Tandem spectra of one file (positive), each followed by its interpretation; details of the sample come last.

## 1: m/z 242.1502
70.0655 (100, C4H8N+), 72.0812 (15, C4H10N+), 84.0446 (23, C4H6NO+), 84.0809 (21, C5H10N+), 86.0967 (83, C5H12N+), 98.0603 (9, C5H8NO+), 112.0759 (10, C6H10NO+), 116.0709 (21, C5H10NO2+), 126.0916 (9, C7H12NO+), 129.0663 (14, C5H9N2O2+), 129.1025 (8, C6H13N2O+), 141.0664 (13, C6H9N2O2+), 145.1339 (18, C7H17N2O+ loss of C4H3NO2), 183.1498 (45, C10H19N2O+ loss of CHNO2), 197.1292 (81, C10H17N2O2+ loss of CH3NO), 211.1445 (11), 224.1417 (9), 225.1238 (43, C11H17N2O3+ loss of NH3)
What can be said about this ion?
Composition C11H20N3O3+; not identified further. Likely class: Carboxylic acids and derivatives. (p = 0.98). Observed at 80 s.
Chance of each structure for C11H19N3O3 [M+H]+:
  CC(C)CC1NC(=O)C(CCC(N)=O)NC1=O, p=12%
  something else, p=88%

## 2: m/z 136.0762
67.0546 (5, C5H7+ loss of C3H3NO), 80.0499 (3), 81.0450 (15), 81.0702 (9, C6H9+ loss of C2HNO), 91.0544 (28, C7H7+ loss of CH3NO), 92.0497 (7, C6H6N+ loss of C2H4O), 94.0650 (10, C6H8N+ loss of C2H2O), 95.0605 (5), 96.0804 (5), 108.0444 (4), 108.0805 (3), 109.0652 (24, C7H9O+ loss of HCN), 109.0763 (10), 110.0603 (100, C6H8NO+ loss of C2H2), 119.0607 (11), 119.0859 (6), 120.0805 (4), 136.0763 (85, precursor)
Annotation?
Composition C8H10NO+; not identified further. (p = 0.95). Observed at 80 s.

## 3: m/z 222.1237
70.0656 (18, C4H8N+), 80.0495 (16, C5H6N+), 100.0758 (10, C5H10NO+), 108.0446 (10, C6H6NO+), 120.0813 (9, C8H10N+), 139.0868 (8, C7H11N2O+ loss of C4H5NO), 149.1081 (16, C9H13N2+ loss of C2H3NO2), 151.0507 (7, C7H7N2O2+ loss of C4H9N), 162.0916 (8, C10H12NO+ loss of CH4N2O), 163.0871 (8, C9H11N2O+ loss of C2H5NO), 163.1230 (8, C10H15N2+ loss of CHNO2), 177.1027 (100, C10H13N2O+ loss of CH3NO), 195.1133 (12, C10H15N2O2+ loss of HCN), 204.1147 (7, C11H14N3O+ loss of H2O), 204.1382 (7), 205.0970 (18, C11H13N2O2+ loss of NH3), 205.1341 (17), 222.1268 (40, precursor)
What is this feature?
Composition C11H16N3O2+; not identified further. (p = 0.97). Observed at 80 s.

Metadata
Organism: Homo sapiens
Acquired on: Q Exactive
Study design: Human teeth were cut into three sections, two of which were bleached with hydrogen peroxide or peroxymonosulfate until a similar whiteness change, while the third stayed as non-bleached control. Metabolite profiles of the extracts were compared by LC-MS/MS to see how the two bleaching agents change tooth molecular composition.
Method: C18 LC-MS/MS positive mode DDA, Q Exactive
Material: tooth crown (enamel and dentin)
Treatment: hydrogen peroxide bleaching
Dataset: phase 3 300 human teeth samples
